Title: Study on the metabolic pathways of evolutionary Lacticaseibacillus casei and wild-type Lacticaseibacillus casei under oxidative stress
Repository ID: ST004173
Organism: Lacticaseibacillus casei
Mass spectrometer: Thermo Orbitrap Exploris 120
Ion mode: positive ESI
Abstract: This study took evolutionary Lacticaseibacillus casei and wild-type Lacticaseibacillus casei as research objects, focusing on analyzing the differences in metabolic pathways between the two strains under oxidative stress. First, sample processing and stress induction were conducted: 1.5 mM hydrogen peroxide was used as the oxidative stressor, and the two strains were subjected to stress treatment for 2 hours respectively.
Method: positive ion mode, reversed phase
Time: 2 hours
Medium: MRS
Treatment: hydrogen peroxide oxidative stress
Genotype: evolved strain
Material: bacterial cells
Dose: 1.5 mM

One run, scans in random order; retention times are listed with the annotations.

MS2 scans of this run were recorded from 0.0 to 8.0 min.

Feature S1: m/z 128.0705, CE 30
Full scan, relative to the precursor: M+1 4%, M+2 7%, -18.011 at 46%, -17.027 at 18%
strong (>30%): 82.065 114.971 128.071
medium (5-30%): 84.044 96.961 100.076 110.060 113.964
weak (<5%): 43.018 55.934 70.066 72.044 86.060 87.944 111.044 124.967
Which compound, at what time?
The ion is C6H10NO2+. RT = 7.95 min

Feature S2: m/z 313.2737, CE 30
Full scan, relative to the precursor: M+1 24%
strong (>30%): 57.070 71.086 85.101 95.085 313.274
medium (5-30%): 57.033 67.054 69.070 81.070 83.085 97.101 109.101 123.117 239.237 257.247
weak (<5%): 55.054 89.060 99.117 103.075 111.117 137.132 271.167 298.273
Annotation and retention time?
The ion is C19H37O3+. RT = 7.24 min

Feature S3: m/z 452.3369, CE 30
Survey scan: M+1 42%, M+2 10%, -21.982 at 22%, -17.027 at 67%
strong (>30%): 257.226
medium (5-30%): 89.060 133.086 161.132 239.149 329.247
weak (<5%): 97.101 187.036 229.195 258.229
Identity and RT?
Likely formula C26H42O5 ([M+NH4]+, ion C26H46NO5+). RT = 7.18 min.
Ranked candidates for C26H42O5 [M+NH4]+: CC(C)C1=CC2=C(CC1)C1(C)CCCC(C)(C(=O)OCCOCCOCCO)C1CC2: 0.39 | C=CC1(C)CCC2C(=CCC3C(C)(C(=O)OCCOCCOCCO)CCCC23C)C1: 0.17 | not listed: 0.44

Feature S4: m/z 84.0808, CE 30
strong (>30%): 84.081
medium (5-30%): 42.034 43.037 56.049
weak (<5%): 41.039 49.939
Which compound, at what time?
The ion is C5H10N+. RT = 7.75 min.
Ranked candidates: Pentanenitrile, CCCCC#N as [M+H]+: 0.13 | piperidin-4-ol, OC1CCNCC1 as [M+H-H2O]+: 0.03 | not listed: 0.84

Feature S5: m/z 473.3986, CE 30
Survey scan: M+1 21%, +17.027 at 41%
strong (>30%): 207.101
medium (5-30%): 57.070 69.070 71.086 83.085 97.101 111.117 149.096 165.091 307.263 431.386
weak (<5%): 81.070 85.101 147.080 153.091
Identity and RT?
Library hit: alpha-TOCHOPHERYL ACETATE; C31H52O3; [M+H]+; CC(=O)Oc1c(C)c(C)c2c(c1C)CCC(C)(CCCC(C)CCCC(C)CCCC(C)C)O2. The spectrum does not place double bonds or branches. RT = 7.22 min

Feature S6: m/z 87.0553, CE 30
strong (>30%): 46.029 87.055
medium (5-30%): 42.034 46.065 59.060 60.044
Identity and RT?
The ion is C3H7N2O+. RT = 7.19 min

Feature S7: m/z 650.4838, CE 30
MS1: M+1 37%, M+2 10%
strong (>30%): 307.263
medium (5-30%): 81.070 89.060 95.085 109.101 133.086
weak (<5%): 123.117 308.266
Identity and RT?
Likely formula C34H64O10 ([M+NH4]+, ion C34H68NO10+). Likely class: Fatty Acyls. RT = 7.19 min.
Ranked candidates for C34H64O10 [M+NH4]+: CCCCCC=CCC=CCCCCCCCC(=O)OCCOCCOCCOCCOCCOCCOCCOCCO (in silico): 0.19 | not listed: 0.81
